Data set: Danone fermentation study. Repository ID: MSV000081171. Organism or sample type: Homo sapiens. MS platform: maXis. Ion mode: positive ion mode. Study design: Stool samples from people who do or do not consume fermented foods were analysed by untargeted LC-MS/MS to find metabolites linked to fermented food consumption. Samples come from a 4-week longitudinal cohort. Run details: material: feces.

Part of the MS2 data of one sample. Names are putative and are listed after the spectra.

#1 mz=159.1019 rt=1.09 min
strong (>30%): 141.0915 [C8H13O2+ (loss of H2O)]
medium (5-30%): 85.0284 [C4H5O2+ (loss of C4H10O)] 86.0452 97.0645 [C6H9O+ (loss of C2H6O2)] 106.9971 113.0581 114.0949 116.0719 125.0056 125.0444 137.0234 139.9874 140.1018 141.0490 159.1028 [precursor]
weak (<5%): 97.0062 115.9812 138.9475
#2 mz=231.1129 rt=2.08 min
strong (>30%): 158.0963 [C11H12N+ (loss of C2H3NO2)] 214.0860 [C13H12NO2+ (loss of NH3)] 231.1129 [precursor]
medium (5-30%): 130.0635 143.0739 [C10H9N+•] 159.1006 168.0820 [C12H10N+ (loss of CH5NO2)] 188.0719 215.0917
weak (<5%): 105.0369 144.0784 146.0600 [C9H8NO+ (loss of C4H7NO)] 154.0657 [C11H8N+ (loss of C2H7NO2)] 155.0720 156.0800 157.0866 167.0745 169.0900 170.0925 184.0968 185.1068 189.0700 195.1295 196.0720 212.1298 214.0499
#3 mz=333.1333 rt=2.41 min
strong (>30%): 149.0597 [C9H9O2+] 297.1122 [C18H17O4+ (loss of 2 H2O)]
medium (5-30%): 105.0339 [C7H5O+] 123.0442 [C7H7O2+] 145.0653 [C10H9O+] 150.0625 179.0708 [C10H11O3+] 187.0743 205.0885 279.1024 [C18H15O3+ (loss of 3 H2O)] 298.1159 315.1232 [C18H19O5+ (loss of H2O)]
weak (<5%): 159.0804 185.0968 261.0956 280.1046 333.1303 [precursor]
#4 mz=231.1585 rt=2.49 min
strong (>30%): 135.1175 [C10H15+ (loss of C2H8O4)] 195.1391 [C12H19O2+ (loss of 2 H2O)]
medium (5-30%): 133.1007 [C10H13+ (loss of C2H10O4)] 136.1202 149.1310 152.1152 177.1240 194.1256 196.1418 212.1365 213.1499
weak (<5%): 79.0559 80.0516 85.0660 93.0707 [C7H9+] 113.0607 134.1069 135.0356 159.1150 160.9988 192.9747 195.1086 209.0968 211.1382 214.1564 218.0656 220.9045 231.1612 [precursor]
#5 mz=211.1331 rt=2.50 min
strong (>30%): 133.1012 [C10H13+ (loss of C2H6O3)] 151.1115 [C10H15O+ (loss of C2H4O2)] 193.1228 [C12H17O2+ (loss of H2O)] 211.1334 [precursor]
medium (5-30%): 105.0336 109.0641 [C7H9O+] 127.0741 131.0845 135.1178 147.1172 [C11H15+ (loss of CH2O2 + H2O)] 149.0596 155.0709 [C8H11O3+ (loss of C4H8)] 175.1092 195.1363
weak (<5%): 81.0688 91.0548 [C7H7+] 93.0699 [C7H9+] 105.0222 107.0551 119.0862 [C9H11+ (loss of C3H8O3)] 121.1025 147.0705 151.0728 165.1294 176.0450 190.9572 192.1198 194.1252
#6 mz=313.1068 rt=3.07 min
strong (>30%): 149.0603 [C9H9O2+] 295.0979
medium (5-30%): 105.0339 [C7H5O+] 107.0489 [C7H7O+] 133.0650 [C9H9O+] 249.0916 [C17H13O2+ (loss of CH2O2 + H2O)] 267.1018 [C17H15O3+ (loss of CH2O2)] 296.0982
weak (<5%): 149.0339 173.0632 177.0936 181.0683 210.0683 221.0967 225.0893 267.0675 268.1075 277.0826 294.1773 297.1030 311.1899
#7 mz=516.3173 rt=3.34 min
strong (>30%): 89.0597 [C4H9O2+] 133.0867 [C6H13O3+] 177.1115 [C8H17O4+]
medium (5-30%): 87.0421 102.0678 116.0696 124.0821 155.0996 160.9914 178.1193 181.0464 199.1310 199.9537 211.1685 [C13H23O2+] 221.1377 [C10H21O5+] 231.1262 240.1013 [C15H14NO2+] 243.1535 265.1658 [C12H25O6+] 305.1369 306.1452 364.1031 373.1113 404.1841 419.2418 441.1412 513.2841 514.7071
#8 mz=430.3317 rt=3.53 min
strong (>30%): 430.3315 [precursor]
medium (5-30%): 128.0714 [C6H10NO2+]
weak (<5%): 80.0525 89.0581 95.0854 [C7H11+] 102.0671 119.0878 127.0429 130.9583 131.0511 140.1081 [C8H14NO+] 156.1051 161.1340 166.0877 178.1244 187.1484 [C14H19+] 189.1597 197.0091 231.0630 255.2015 257.2389 273.2197 282.1236 303.1607 412.3234 413.3241 428.2535 428.3021
#9 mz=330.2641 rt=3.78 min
strong (>30%): 149.0606 [C9H9O2+]
medium (5-30%): 105.0328 [C7H5O+] 106.0384 125.0974 130.1242 135.1145 135.1603 150.0609 158.1502 184.1330 [C10H18NO2+] 202.1407 295.1907 312.2504 330.2612 [precursor]
weak (<5%): 97.0999 121.1022 [C9H13+] 123.0739 133.0343 144.1213 161.0960 166.0542 179.0858 219.1777 239.9288 244.0857 267.0672 295.1146 296.2220
#10 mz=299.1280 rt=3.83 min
strong (>30%): 107.0489 [C7H7O+] 133.0644 [C9H9O+] 281.1172 [C18H17O3+ (loss of H2O)]
medium (5-30%): 121.0642 [C8H9O+] 134.0688 145.0658 [C10H9O+] 149.0604 [C9H9O2+] 159.0818 235.1138 245.0925 263.1060 [C18H15O2+ (loss of 2 H2O)] 299.1260 [precursor]
weak (<5%): 105.0702 108.0525 118.0704 125.0596 131.0474 144.0568 149.0344 199.0788 227.0510 227.0845 237.1033 253.1274 254.1216 264.1071 280.1368 282.1109
#11 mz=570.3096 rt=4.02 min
strong (>30%): 273.2208 [C19H29O+] 430.3320 [C27H44NO3+] 490.3528 [C29H48NO5+ (loss of SO3)] 491.3572 570.3085 [precursor]
medium (5-30%): 149.0585 161.1309 178.1234 [C11H16NO+] 239.1302 255.2118 [C19H27+] 259.0935 261.1110 337.1077 383.2957 [C26H39O2+] 384.3035 412.3204 [C27H42NO2+] 413.3250 431.3342 472.3433 [C29H46NO4+ (loss of H2O4S)] 510.2881 [C27H44NO6S+ (loss of C2H4O2)] 511.2892
weak (<5%): 121.0633 163.0741 164.1101 215.1788 274.2240 492.3650 552.3107
#12 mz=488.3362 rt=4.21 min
strong (>30%): 428.3169 [C27H42NO3+ (loss of C2H4O2)] 488.3366 [precursor]
medium (5-30%): 161.1331 [C12H17+] 255.2105 [C19H27+] 271.2058 [C19H27O+] 273.2221 [C19H29O+] 381.2804 [C26H37O2+] 382.2840 410.3057 [C27H40NO2+ (loss of C2H6O3)] 429.3199 430.3334 [C27H44NO3+ (loss of C2H2O2)] 470.3234
weak (<5%): 121.0627 161.0953 162.1339 173.1319 [C13H17+] 178.1202 227.1251 261.1072 272.2078 383.2907 411.3096 412.3222 [C27H42NO2+ (loss of C2H4O3)] 428.2669 429.2802 431.3328 471.3275 472.3351
#13 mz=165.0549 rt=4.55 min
strong (>30%): 165.0543 [precursor]
medium (5-30%): 121.0292 [C7H5O2+ (loss of C2H4O)]
weak (<5%): 77.0380 [C6H5+ (loss of C3H4O3)] 79.0550 [C6H7+ (loss of C3H2O3)] 83.0751 106.0379 122.0294 129.0656 139.0063 148.0857 150.0749 152.0783 153.0424 163.0778
#14 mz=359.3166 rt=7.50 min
strong (>30%): 81.0696 [C6H9+] 95.0860 [C7H11+] 97.1009 [C7H13+] 109.1011 [C8H13+] 111.1166 [C8H15+] 123.1176 [C9H15+] 281.2840 [C19H37O+ (loss of C2H6O3)]
medium (5-30%): 83.0849 [C6H11+] 85.1024 96.0919 105.0333 125.1316 [C9H17+] 135.1182 137.1306 139.1477 [C10H19+] 151.1504 163.0717 165.1616 167.1796 [C12H23+] 181.1949 [C13H25+] 207.2146 221.2327 227.2297 263.2740 [C19H35+ (loss of C2H8O4)] 264.2768 323.3004 341.3073 342.3139
#15 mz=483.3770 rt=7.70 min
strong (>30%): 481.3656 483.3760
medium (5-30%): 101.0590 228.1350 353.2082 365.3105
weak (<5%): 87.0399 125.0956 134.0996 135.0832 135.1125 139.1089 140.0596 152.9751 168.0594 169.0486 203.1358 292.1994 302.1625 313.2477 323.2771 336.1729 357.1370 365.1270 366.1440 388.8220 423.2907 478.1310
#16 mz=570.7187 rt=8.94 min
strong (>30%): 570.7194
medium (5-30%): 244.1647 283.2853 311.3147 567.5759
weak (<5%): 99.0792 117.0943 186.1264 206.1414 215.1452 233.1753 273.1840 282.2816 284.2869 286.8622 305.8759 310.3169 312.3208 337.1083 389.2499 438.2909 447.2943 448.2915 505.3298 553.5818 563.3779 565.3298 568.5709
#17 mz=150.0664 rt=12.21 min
strong (>30%): 105.0323 [C5H3N3+•]
medium (5-30%): 82.0155 106.0346 122.0164 146.0244

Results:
1 (159.1019): Likely formula C8H14O3 ([M+H]+, ion C8H15O3+).
2 (231.1129): [M+H]+ of Tetrahydroharman-3-carboxylic acid (C13H14N2O2); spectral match. CC1NC(C(=O)O)Cc2c1[nH]c1ccccc21
3 (333.1333): Composition C18H21O6+; not identified further.
4 (231.1585): Composition C12H23O4+; not identified further. This ion alone may not settle the call.
5 (211.1331): Tentative: Jasmonic acid (C12H18O3, [M+H]+), CCC=CCC1C(=O)CCC1CC(=O)O, or a close isomer.
6 (313.1068): Likely formula C18H16O5 ([M+H]+, ion C18H17O5+).
7 (516.3173): Composition C26H46NO9+; not identified further.
8 (430.3317): Composition C27H44NO3+; not identified further.
9 (330.2641): Composition C18H36NO4+; not identified further.
10 (299.1280): Neutral formula C18H18O4 ([M+H]+); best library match Enterolactone, SMILES O=C1OCC(Cc2cccc(O)c2)C1Cc1cccc(O)c1.
11 (570.3096): Likely formula C29H47NO8S ([M+H]+, ion C29H48NO8S+). Class: Steroids and steroid derivatives.
12 (488.3362): Likely formula C29H45NO5 ([M+H]+, ion C29H46NO5+).
13 (165.0549): Composition C9H9O3+; not identified further.
14 (359.3166): Likely formula C21H42O4 ([M+H]+, ion C21H43O4+).
Ranked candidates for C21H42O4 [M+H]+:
- CCCCCCCCCCCCCCCC(O)CC(O)COC(C)=O (in silico) 0.15
- other 0.85
15 (483.3770): Unknown.
16 (570.7187): Not annotated.
17 (150.0664): Composition C7H8N3O+; not identified further.
